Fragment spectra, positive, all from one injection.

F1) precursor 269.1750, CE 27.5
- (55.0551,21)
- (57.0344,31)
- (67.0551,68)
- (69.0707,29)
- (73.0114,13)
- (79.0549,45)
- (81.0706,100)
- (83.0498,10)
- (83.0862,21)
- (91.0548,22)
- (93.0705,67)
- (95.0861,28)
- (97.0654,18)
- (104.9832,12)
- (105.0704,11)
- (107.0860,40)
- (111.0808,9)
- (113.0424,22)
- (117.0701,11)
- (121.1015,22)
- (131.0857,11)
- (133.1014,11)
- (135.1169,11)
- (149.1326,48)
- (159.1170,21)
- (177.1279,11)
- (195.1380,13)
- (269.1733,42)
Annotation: Ion formula C15H25O4+; adduct and structure open. (p = 1.00).
Annotated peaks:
- m/z 269.1733 C15H25O4+ precursor
- m/z 195.1380 C12H19O2+ (C3H6O2 lost)
- m/z 177.1279 C12H17O+ (C3H8O3 lost)
- m/z 159.1170 C12H15+
- m/z 149.1326 C11H17+
- m/z 135.1169 C10H15+
- m/z 133.1014 C10H13+
- m/z 131.0857 C10H11+
- m/z 121.1015 C9H13+
- m/z 117.0701 C9H9+
- m/z 111.0808 C7H11O+
- m/z 107.0860 C8H11+
- m/z 105.0704 C8H9+
- m/z 97.0654 C6H9O+
- m/z 95.0861 C7H11+
- m/z 93.0705 C7H9+
- m/z 91.0548 C7H7+
- m/z 83.0862 C6H11+
- m/z 83.0498 C5H7O+
- m/z 81.0706 C6H9+
- m/z 79.0549 C6H7+
- m/z 69.0707 C5H9+
- m/z 67.0551 C5H7+
- m/z 57.0344 C3H5O+
- m/z 55.0551 C4H7+

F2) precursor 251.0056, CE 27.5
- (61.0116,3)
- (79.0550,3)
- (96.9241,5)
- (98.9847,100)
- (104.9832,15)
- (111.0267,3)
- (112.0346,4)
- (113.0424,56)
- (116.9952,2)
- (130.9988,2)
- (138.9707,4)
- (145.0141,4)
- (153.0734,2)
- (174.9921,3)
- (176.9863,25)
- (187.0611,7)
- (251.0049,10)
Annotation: No confident match or formula.

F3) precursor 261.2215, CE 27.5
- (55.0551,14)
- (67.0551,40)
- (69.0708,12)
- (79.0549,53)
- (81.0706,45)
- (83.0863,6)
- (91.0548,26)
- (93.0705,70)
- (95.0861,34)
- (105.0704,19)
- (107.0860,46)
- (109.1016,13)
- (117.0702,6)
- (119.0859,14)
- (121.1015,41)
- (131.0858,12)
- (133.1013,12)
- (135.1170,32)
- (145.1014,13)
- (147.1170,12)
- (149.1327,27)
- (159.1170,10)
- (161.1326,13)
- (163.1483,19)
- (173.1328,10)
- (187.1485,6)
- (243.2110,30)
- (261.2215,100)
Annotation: Ion formula C18H29O+; adduct and structure open. (p = 1.00).
Annotated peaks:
- m/z 261.2215 C18H29O+ precursor
- m/z 243.2110 C18H27+ (H2O lost)
- m/z 187.1485 C14H19+ (C4H10O lost)
- m/z 173.1328 C13H17+ (C5H12O lost)
- m/z 163.1483 C12H19+ (C6H10O lost)
- m/z 161.1326 C12H17+
- m/z 159.1170 C12H15+
- m/z 149.1327 C11H17+
- m/z 147.1170 C11H15+
- m/z 145.1014 C11H13+
- m/z 135.1170 C10H15+
- m/z 133.1013 C10H13+
- m/z 131.0858 C10H11+
- m/z 121.1015 C9H13+
- m/z 119.0859 C9H11+
- m/z 117.0702 C9H9+
- m/z 109.1016 C8H13+
- m/z 107.0860 C8H11+
- m/z 105.0704 C8H9+
- m/z 95.0861 C7H11+
- m/z 93.0705 C7H9+
- m/z 91.0548 C7H7+
- m/z 83.0863 C6H11+
- m/z 81.0706 C6H9+
- m/z 79.0549 C6H7+
- m/z 69.0708 C5H9+
- m/z 67.0551 C5H7+
- m/z 55.0551 C4H7+

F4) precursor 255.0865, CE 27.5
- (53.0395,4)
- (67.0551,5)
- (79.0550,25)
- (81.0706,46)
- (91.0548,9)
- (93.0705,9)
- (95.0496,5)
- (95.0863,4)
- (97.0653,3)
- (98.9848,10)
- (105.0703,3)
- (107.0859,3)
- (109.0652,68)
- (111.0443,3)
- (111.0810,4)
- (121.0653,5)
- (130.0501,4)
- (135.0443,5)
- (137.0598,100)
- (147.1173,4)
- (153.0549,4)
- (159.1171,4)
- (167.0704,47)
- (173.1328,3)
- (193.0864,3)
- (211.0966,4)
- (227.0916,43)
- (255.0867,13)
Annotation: Ion formula C12H15O6+; adduct and structure open. (p = 0.99).
Annotated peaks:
- m/z 255.0867 C12H15O6+ precursor
- m/z 227.0916 C11H15O5+ (CO lost)
- m/z 167.0704 C9H11O3+ (C3H4O3 lost)
- m/z 153.0549 C8H9O3+
- m/z 137.0598 C8H9O2+
- m/z 135.0443 C8H7O2+
- m/z 121.0653 C8H9O+
- m/z 111.0810 C7H11O+
- m/z 109.0652 C7H9O+
- m/z 95.0496 C6H7O+
- m/z 93.0705 C7H9+
- m/z 91.0548 C7H7+
- m/z 81.0706 C6H9+
- m/z 79.0550 C6H7+
- m/z 67.0551 C5H7+
- m/z 53.0395 C4H5+

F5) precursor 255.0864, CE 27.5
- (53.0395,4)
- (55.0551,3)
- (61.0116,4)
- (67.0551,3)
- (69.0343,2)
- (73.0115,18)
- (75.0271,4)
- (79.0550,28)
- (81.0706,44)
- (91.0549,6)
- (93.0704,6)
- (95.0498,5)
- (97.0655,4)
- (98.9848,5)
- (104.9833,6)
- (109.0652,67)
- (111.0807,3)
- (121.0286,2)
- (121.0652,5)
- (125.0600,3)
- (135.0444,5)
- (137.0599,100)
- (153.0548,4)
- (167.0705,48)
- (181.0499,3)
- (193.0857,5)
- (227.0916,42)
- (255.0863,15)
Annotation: Ion formula C12H15O6+; adduct and structure open. (p = 0.99).
Annotated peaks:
- m/z 255.0863 C12H15O6+ precursor
- m/z 227.0916 C11H15O5+ (CO lost)
- m/z 193.0857 C11H13O3+ (CH2O3 lost)
- m/z 167.0705 C9H11O3+ (C3H4O3 lost)
- m/z 137.0599 C8H9O2+
- m/z 135.0444 C8H7O2+
- m/z 121.0652 C8H9O+
- m/z 109.0652 C7H9O+
- m/z 95.0498 C6H7O+
- m/z 93.0704 C7H9+
- m/z 91.0549 C7H7+
- m/z 81.0706 C6H9+
- m/z 79.0550 C6H7+
- m/z 53.0395 C4H5+

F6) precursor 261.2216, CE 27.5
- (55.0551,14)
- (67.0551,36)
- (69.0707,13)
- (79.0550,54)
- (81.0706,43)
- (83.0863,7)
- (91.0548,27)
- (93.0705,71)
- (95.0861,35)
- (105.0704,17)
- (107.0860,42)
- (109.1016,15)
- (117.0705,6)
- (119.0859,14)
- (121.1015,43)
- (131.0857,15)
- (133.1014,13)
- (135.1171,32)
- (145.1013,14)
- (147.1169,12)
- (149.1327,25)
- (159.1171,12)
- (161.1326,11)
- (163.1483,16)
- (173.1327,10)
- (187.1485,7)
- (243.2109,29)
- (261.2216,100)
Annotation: Ion formula C18H29O+; adduct and structure open. (p = 1.00).
Annotated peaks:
- m/z 261.2216 C18H29O+ precursor
- m/z 243.2109 C18H27+ (H2O lost)
- m/z 187.1485 C14H19+ (C4H10O lost)
- m/z 173.1327 C13H17+ (C5H12O lost)
- m/z 163.1483 C12H19+ (C6H10O lost)
- m/z 161.1326 C12H17+
- m/z 159.1171 C12H15+
- m/z 149.1327 C11H17+
- m/z 147.1169 C11H15+
- m/z 145.1013 C11H13+
- m/z 135.1171 C10H15+
- m/z 133.1014 C10H13+
- m/z 131.0857 C10H11+
- m/z 121.1015 C9H13+
- m/z 119.0859 C9H11+
- m/z 117.0705 C9H9+
- m/z 109.1016 C8H13+
- m/z 107.0860 C8H11+
- m/z 105.0704 C8H9+
- m/z 95.0861 C7H11+
- m/z 93.0705 C7H9+
- m/z 91.0548 C7H7+
- m/z 83.0863 C6H11+
- m/z 81.0706 C6H9+
- m/z 79.0550 C6H7+
- m/z 69.0707 C5H9+
- m/z 67.0551 C5H7+
- m/z 55.0551 C4H7+

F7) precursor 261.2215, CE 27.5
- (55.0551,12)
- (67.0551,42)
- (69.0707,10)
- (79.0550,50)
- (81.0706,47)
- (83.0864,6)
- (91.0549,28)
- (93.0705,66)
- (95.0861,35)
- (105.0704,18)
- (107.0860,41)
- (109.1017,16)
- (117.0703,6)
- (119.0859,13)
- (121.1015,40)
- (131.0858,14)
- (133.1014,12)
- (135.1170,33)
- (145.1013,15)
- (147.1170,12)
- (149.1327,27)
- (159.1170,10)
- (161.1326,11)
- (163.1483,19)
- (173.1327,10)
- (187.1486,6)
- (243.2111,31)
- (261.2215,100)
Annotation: Ion formula C18H29O+; adduct and structure open. (p = 1.00).
Annotated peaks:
- m/z 261.2215 C18H29O+ precursor
- m/z 243.2111 C18H27+ (H2O lost)
- m/z 187.1486 C14H19+ (C4H10O lost)
- m/z 173.1327 C13H17+ (C5H12O lost)
- m/z 163.1483 C12H19+ (C6H10O lost)
- m/z 161.1326 C12H17+
- m/z 159.1170 C12H15+
- m/z 149.1327 C11H17+
- m/z 147.1170 C11H15+
- m/z 145.1013 C11H13+
- m/z 135.1170 C10H15+
- m/z 133.1014 C10H13+
- m/z 131.0858 C10H11+
- m/z 121.1015 C9H13+
- m/z 119.0859 C9H11+
- m/z 117.0703 C9H9+
- m/z 109.1017 C8H13+
- m/z 107.0860 C8H11+
- m/z 105.0704 C8H9+
- m/z 95.0861 C7H11+
- m/z 93.0705 C7H9+
- m/z 91.0549 C7H7+
- m/z 83.0864 C6H11+
- m/z 81.0706 C6H9+
- m/z 79.0550 C6H7+
- m/z 69.0707 C5H9+
- m/z 67.0551 C5H7+
- m/z 55.0551 C4H7+

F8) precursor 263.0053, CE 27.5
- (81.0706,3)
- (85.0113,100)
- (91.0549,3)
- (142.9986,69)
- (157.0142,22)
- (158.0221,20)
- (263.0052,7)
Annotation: Unknown.

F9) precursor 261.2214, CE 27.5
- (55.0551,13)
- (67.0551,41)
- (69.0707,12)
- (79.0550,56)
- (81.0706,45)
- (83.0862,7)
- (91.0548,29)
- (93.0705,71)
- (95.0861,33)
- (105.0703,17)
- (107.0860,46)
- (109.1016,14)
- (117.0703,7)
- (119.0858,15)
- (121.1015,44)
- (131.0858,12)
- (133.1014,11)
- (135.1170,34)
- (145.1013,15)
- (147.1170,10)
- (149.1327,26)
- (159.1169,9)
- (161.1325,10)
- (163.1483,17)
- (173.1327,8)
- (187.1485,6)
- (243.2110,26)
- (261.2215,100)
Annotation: Ion formula C18H29O+; adduct and structure open. (p = 1.00).
Annotated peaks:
- m/z 261.2215 C18H29O+ precursor
- m/z 243.2110 C18H27+ (H2O lost)
- m/z 187.1485 C14H19+ (C4H10O lost)
- m/z 173.1327 C13H17+ (C5H12O lost)
- m/z 163.1483 C12H19+ (C6H10O lost)
- m/z 161.1325 C12H17+
- m/z 159.1169 C12H15+
- m/z 149.1327 C11H17+
- m/z 147.1170 C11H15+
- m/z 145.1013 C11H13+
- m/z 135.1170 C10H15+
- m/z 133.1014 C10H13+
- m/z 131.0858 C10H11+
- m/z 121.1015 C9H13+
- m/z 119.0858 C9H11+
- m/z 117.0703 C9H9+
- m/z 109.1016 C8H13+
- m/z 107.0860 C8H11+
- m/z 105.0703 C8H9+
- m/z 95.0861 C7H11+
- m/z 93.0705 C7H9+
- m/z 91.0548 C7H7+
- m/z 83.0862 C6H11+
- m/z 81.0706 C6H9+
- m/z 79.0550 C6H7+
- m/z 69.0707 C5H9+
- m/z 67.0551 C5H7+
- m/z 55.0551 C4H7+

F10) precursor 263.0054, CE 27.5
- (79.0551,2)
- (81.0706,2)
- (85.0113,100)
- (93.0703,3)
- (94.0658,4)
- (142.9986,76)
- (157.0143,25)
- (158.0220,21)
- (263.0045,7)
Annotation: No annotation.

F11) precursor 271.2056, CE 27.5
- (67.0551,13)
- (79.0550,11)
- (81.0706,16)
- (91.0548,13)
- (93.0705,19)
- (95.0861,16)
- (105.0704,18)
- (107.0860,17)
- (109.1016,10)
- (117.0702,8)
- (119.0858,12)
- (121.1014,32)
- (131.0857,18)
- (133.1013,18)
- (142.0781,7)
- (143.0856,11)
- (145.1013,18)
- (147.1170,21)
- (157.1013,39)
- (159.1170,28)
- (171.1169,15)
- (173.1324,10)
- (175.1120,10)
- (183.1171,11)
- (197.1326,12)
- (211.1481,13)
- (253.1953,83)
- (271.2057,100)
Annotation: Ion formula C19H27O+; adduct and structure open. (p = 1.00).
Annotated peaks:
- m/z 271.2057 C19H27O+ precursor
- m/z 253.1953 C19H25+ (H2O lost)
- m/z 211.1481 C16H19+ (C3H8O lost)
- m/z 197.1326 C15H17+ (C4H10O lost)
- m/z 183.1171 C14H15+ (C5H12O lost)
- m/z 175.1120 C12H15O+ (C7H12 lost)
- m/z 173.1324 C13H17+ (C6H10O lost)
- m/z 171.1169 C13H15+
- m/z 159.1170 C12H15+
- m/z 157.1013 C12H13+
- m/z 147.1170 C11H15+
- m/z 145.1013 C11H13+
- m/z 143.0856 C11H11+
- m/z 133.1013 C10H13+
- m/z 131.0857 C10H11+
- m/z 121.1014 C9H13+
- m/z 119.0858 C9H11+
- m/z 117.0702 C9H9+
- m/z 109.1016 C8H13+
- m/z 107.0860 C8H11+
- m/z 105.0704 C8H9+
- m/z 95.0861 C7H11+
- m/z 93.0705 C7H9+
- m/z 91.0548 C7H7+
- m/z 81.0706 C6H9+
- m/z 79.0550 C6H7+
- m/z 67.0551 C5H7+

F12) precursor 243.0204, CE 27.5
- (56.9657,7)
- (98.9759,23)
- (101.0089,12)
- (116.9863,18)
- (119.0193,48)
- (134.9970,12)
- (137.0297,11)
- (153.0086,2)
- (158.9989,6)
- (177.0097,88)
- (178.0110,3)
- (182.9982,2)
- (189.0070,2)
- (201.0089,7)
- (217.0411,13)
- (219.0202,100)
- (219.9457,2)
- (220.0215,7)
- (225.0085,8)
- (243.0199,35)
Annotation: Not annotated.

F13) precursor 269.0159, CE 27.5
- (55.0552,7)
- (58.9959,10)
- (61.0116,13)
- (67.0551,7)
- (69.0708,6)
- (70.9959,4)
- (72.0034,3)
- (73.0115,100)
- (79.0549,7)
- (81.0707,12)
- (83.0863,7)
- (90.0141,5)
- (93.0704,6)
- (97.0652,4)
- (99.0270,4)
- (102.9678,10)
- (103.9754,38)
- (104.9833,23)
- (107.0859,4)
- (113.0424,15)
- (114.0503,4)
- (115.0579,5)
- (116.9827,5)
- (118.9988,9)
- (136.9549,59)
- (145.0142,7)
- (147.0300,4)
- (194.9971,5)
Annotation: Unassigned.

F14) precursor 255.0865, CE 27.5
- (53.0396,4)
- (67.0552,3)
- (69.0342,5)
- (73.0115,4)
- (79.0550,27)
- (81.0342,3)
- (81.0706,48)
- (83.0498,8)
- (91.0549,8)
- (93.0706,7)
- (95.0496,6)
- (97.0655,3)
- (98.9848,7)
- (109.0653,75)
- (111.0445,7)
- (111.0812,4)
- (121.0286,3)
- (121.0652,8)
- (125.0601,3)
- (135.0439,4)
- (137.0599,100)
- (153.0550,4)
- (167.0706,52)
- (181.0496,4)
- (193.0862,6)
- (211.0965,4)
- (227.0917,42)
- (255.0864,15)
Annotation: Ion formula C12H15O6+; adduct and structure open. (p = 0.99).
Annotated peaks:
- m/z 255.0864 C12H15O6+ precursor
- m/z 227.0917 C11H15O5+ (CO lost)
- m/z 193.0862 C11H13O3+ (CH2O3 lost)
- m/z 167.0706 C9H11O3+ (C3H4O3 lost)
- m/z 137.0599 C8H9O2+
- m/z 121.0652 C8H9O+
- m/z 111.0445 C6H7O2+
- m/z 109.0653 C7H9O+
- m/z 95.0496 C6H7O+
- m/z 93.0706 C7H9+
- m/z 91.0549 C7H7+
- m/z 83.0498 C5H7O+
- m/z 81.0706 C6H9+
- m/z 79.0550 C6H7+
- m/z 69.0342 C4H5O+
- m/z 53.0396 C4H5+

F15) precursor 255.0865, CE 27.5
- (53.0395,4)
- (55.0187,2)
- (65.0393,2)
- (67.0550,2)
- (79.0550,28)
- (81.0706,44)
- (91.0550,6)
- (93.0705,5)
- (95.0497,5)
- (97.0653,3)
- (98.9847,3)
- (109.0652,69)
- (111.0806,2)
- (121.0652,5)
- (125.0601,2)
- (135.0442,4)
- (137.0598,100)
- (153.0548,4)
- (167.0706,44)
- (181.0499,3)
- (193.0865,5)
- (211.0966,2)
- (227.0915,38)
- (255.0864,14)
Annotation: Ion formula C12H15O6+; adduct and structure open. (p = 0.99).
Annotated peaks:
- m/z 255.0864 C12H15O6+ precursor
- m/z 227.0915 C11H15O5+ (CO lost)
- m/z 193.0865 C11H13O3+ (CH2O3 lost)
- m/z 167.0706 C9H11O3+ (C3H4O3 lost)
- m/z 137.0598 C8H9O2+
- m/z 135.0442 C8H7O2+
- m/z 121.0652 C8H9O+
- m/z 109.0652 C7H9O+
- m/z 95.0497 C6H7O+
- m/z 93.0705 C7H9+
- m/z 91.0550 C7H7+
- m/z 81.0706 C6H9+
- m/z 79.0550 C6H7+
- m/z 53.0395 C4H5+

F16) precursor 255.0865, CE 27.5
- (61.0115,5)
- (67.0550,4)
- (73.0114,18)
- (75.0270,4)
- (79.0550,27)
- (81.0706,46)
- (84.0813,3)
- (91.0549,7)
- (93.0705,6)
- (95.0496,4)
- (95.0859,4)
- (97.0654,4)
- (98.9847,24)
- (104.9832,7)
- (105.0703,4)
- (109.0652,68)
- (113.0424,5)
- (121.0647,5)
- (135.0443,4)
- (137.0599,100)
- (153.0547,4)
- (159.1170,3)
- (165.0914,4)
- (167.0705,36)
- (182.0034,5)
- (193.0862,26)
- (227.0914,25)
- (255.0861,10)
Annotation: Ion formula C12H15O6+; adduct and structure open. (p = 0.99).
Annotated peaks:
- m/z 255.0861 C12H15O6+ precursor
- m/z 227.0914 C11H15O5+ (CO lost)
- m/z 193.0862 C11H13O3+ (CH2O3 lost)
- m/z 167.0705 C9H11O3+ (C3H4O3 lost)
- m/z 165.0914 C10H13O2+ (C2H2O4 lost)
- m/z 137.0599 C8H9O2+
- m/z 135.0443 C8H7O2+
- m/z 121.0647 C8H9O+
- m/z 109.0652 C7H9O+
- m/z 95.0859 C7H11+
- m/z 93.0705 C7H9+
- m/z 91.0549 C7H7+
- m/z 81.0706 C6H9+
- m/z 79.0550 C6H7+
- m/z 67.0550 C5H7+

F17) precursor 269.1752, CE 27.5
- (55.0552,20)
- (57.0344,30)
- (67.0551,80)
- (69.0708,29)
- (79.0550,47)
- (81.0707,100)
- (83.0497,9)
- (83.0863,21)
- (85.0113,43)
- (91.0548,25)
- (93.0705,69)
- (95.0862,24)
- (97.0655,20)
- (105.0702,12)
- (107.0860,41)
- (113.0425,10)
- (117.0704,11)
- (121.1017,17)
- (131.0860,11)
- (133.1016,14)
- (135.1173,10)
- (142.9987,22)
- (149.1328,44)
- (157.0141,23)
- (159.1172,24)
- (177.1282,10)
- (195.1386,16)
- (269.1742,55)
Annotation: Ion formula C15H25O4+; adduct and structure open. (p = 1.00).
Annotated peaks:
- m/z 269.1742 C15H25O4+ precursor
- m/z 195.1386 C12H19O2+ (C3H6O2 lost)
- m/z 177.1282 C12H17O+ (C3H8O3 lost)
- m/z 159.1172 C12H15+
- m/z 149.1328 C11H17+
- m/z 135.1173 C10H15+
- m/z 133.1016 C10H13+
- m/z 131.0860 C10H11+
- m/z 121.1017 C9H13+
- m/z 117.0704 C9H9+
- m/z 107.0860 C8H11+
- m/z 105.0702 C8H9+
- m/z 97.0655 C6H9O+
- m/z 95.0862 C7H11+
- m/z 93.0705 C7H9+
- m/z 91.0548 C7H7+
- m/z 83.0863 C6H11+
- m/z 83.0497 C5H7O+
- m/z 81.0707 C6H9+
- m/z 79.0550 C6H7+
- m/z 69.0708 C5H9+
- m/z 67.0551 C5H7+
- m/z 57.0344 C3H5O+
- m/z 55.0552 C4H7+

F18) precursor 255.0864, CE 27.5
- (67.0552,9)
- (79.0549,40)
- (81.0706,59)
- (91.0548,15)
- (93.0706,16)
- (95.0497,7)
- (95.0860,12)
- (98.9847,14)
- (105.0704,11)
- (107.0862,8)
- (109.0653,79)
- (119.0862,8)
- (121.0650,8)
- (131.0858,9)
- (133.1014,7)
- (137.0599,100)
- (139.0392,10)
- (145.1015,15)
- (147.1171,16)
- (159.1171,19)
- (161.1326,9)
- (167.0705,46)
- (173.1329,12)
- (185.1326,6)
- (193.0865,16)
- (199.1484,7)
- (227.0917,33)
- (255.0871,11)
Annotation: Ion formula C12H15O6+; adduct and structure open. (p = 0.99).
Annotated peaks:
- m/z 255.0871 C12H15O6+ precursor
- m/z 227.0917 C11H15O5+ (CO lost)
- m/z 193.0865 C11H13O3+ (CH2O3 lost)
- m/z 167.0705 C9H11O3+ (C3H4O3 lost)
- m/z 139.0392 C7H7O3+
- m/z 137.0599 C8H9O2+
- m/z 133.1014 C10H13+
- m/z 131.0858 C10H11+
- m/z 121.0650 C8H9O+
- m/z 119.0862 C9H11+
- m/z 109.0653 C7H9O+
- m/z 107.0862 C8H11+
- m/z 105.0704 C8H9+
- m/z 95.0860 C7H11+
- m/z 95.0497 C6H7O+
- m/z 93.0706 C7H9+
- m/z 91.0548 C7H7+
- m/z 81.0706 C6H9+
- m/z 79.0549 C6H7+
- m/z 67.0552 C5H7+

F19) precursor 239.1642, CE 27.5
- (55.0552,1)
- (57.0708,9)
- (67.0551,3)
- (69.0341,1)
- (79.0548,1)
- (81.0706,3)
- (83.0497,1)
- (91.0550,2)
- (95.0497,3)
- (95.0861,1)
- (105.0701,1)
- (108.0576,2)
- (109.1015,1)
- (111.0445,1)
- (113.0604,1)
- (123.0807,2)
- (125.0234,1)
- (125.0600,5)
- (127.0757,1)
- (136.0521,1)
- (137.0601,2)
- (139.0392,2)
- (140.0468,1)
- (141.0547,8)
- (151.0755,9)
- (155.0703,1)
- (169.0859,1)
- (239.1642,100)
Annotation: C14H23O3+; most likely C14H22O3 as [M+H]+. No structure assigned. (p = 0.99).
Ranked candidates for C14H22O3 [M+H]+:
- CCCCCCCCc1cc(OC)cc(=O)o1 (in silico) 0.14
- 4-hydroxy-3-methyl-5-(5-methylheptyl)pyran-2-one, CCC(C)CCCCc1coc(=O)c(C)c1O 0.04
- Violapyrone C, CCC(C)CCCCc1cc(O)c(C)c(=O)o1 0.03
- 4-hydroxy-6-methyl-3-octylpyran-2-one, CCCCCCCCc1c(O)cc(C)oc1=O 0.03
- other 0.76
Annotated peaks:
- m/z 239.1642 C14H23O3+ precursor
- m/z 169.0859 C9H13O3+ (C5H10 lost)
- m/z 155.0703 C8H11O3+ (C6H12 lost)
- m/z 151.0755 C9H11O2+ (C5H12O lost)
- m/z 141.0547 C7H9O3+ (C7H14 lost)
- m/z 140.0468 C7H8O3+•
- m/z 139.0392 C7H7O3+
- m/z 137.0601 C8H9O2+
- m/z 127.0757 C7H11O2+
- m/z 125.0600 C7H9O2+
- m/z 125.0234 C6H5O3+
- m/z 123.0807 C8H11O+
- m/z 113.0604 C6H9O2+
- m/z 111.0445 C6H7O2+
- m/z 109.1015 C8H13+
- m/z 108.0576 C7H8O+•
- m/z 105.0701 C8H9+
- m/z 95.0861 C7H11+
- m/z 95.0497 C6H7O+
- m/z 91.0550 C7H7+
- m/z 83.0497 C5H7O+
- m/z 81.0706 C6H9+
- m/z 79.0548 C6H7+
- m/z 69.0341 C4H5O+
- m/z 67.0551 C5H7+
- m/z 57.0708 C4H9+
- m/z 55.0552 C4H7+

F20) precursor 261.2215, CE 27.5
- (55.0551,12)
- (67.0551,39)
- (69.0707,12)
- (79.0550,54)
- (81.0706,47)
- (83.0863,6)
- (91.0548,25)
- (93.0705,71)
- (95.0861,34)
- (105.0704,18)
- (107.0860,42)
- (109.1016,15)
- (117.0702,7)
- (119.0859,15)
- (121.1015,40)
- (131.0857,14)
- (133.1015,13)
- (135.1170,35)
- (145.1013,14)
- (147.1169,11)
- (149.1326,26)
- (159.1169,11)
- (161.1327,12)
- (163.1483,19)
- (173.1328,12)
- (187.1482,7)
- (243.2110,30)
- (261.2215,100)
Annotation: Ion formula C18H29O+; adduct and structure open. (p = 1.00).
Annotated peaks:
- m/z 261.2215 C18H29O+ precursor
- m/z 243.2110 C18H27+ (H2O lost)
- m/z 187.1482 C14H19+ (C4H10O lost)
- m/z 173.1328 C13H17+ (C5H12O lost)
- m/z 163.1483 C12H19+ (C6H10O lost)
- m/z 161.1327 C12H17+
- m/z 159.1169 C12H15+
- m/z 149.1326 C11H17+
- m/z 147.1169 C11H15+
- m/z 145.1013 C11H13+
- m/z 135.1170 C10H15+
- m/z 133.1015 C10H13+
- m/z 131.0857 C10H11+
- m/z 121.1015 C9H13+
- m/z 119.0859 C9H11+
- m/z 117.0702 C9H9+
- m/z 109.1016 C8H13+
- m/z 107.0860 C8H11+
- m/z 105.0704 C8H9+
- m/z 95.0861 C7H11+
- m/z 93.0705 C7H9+
- m/z 91.0548 C7H7+
- m/z 83.0863 C6H11+
- m/z 81.0706 C6H9+
- m/z 79.0550 C6H7+
- m/z 69.0707 C5H9+
- m/z 67.0551 C5H7+
- m/z 55.0551 C4H7+

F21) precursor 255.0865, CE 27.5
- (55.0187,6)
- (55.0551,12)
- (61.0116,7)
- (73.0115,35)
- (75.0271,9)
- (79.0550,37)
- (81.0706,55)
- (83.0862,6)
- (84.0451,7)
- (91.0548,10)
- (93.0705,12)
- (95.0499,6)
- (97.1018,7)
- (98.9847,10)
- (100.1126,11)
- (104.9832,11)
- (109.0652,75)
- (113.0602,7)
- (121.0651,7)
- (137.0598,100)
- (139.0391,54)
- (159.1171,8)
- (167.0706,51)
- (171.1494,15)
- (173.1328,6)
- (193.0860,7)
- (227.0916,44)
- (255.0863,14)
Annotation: Ion formula C12H15O6+; adduct and structure open. (p = 0.99).
Annotated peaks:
- m/z 255.0863 C12H15O6+ precursor
- m/z 227.0916 C11H15O5+ (CO lost)
- m/z 193.0860 C11H13O3+ (CH2O3 lost)
- m/z 167.0706 C9H11O3+ (C3H4O3 lost)
- m/z 139.0391 C7H7O3+
- m/z 137.0598 C8H9O2+
- m/z 121.0651 C8H9O+
- m/z 113.0602 C6H9O2+
- m/z 109.0652 C7H9O+
- m/z 95.0499 C6H7O+
- m/z 93.0705 C7H9+
- m/z 91.0548 C7H7+
- m/z 83.0862 C6H11+
- m/z 81.0706 C6H9+
- m/z 79.0550 C6H7+
- m/z 55.0551 C4H7+
- m/z 55.0187 C3H3O+

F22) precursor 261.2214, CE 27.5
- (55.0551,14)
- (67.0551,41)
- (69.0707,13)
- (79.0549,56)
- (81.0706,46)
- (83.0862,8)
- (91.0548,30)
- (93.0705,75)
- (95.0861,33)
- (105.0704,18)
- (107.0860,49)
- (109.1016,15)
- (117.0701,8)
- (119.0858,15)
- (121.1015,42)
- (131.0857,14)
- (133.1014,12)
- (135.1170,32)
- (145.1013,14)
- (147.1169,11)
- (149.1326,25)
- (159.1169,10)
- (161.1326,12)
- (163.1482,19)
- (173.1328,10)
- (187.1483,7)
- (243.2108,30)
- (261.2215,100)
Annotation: Ion formula C18H29O+; adduct and structure open. (p = 1.00).
Annotated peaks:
- m/z 261.2215 C18H29O+ precursor
- m/z 243.2108 C18H27+ (H2O lost)
- m/z 187.1483 C14H19+ (C4H10O lost)
- m/z 173.1328 C13H17+ (C5H12O lost)
- m/z 163.1482 C12H19+ (C6H10O lost)
- m/z 161.1326 C12H17+
- m/z 159.1169 C12H15+
- m/z 149.1326 C11H17+
- m/z 147.1169 C11H15+
- m/z 145.1013 C11H13+
- m/z 135.1170 C10H15+
- m/z 133.1014 C10H13+
- m/z 131.0857 C10H11+
- m/z 121.1015 C9H13+
- m/z 119.0858 C9H11+
- m/z 117.0701 C9H9+
- m/z 109.1016 C8H13+
- m/z 107.0860 C8H11+
- m/z 105.0704 C8H9+
- m/z 95.0861 C7H11+
- m/z 93.0705 C7H9+
- m/z 91.0548 C7H7+
- m/z 83.0862 C6H11+
- m/z 81.0706 C6H9+
- m/z 79.0549 C6H7+
- m/z 69.0707 C5H9+
- m/z 67.0551 C5H7+
- m/z 55.0551 C4H7+

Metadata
Source given for the study: Allium macrostemon
Instrument: Q Exactive
Data set: Reference metabolome of Allium macrostemon, several tissues, redundant spectra removed
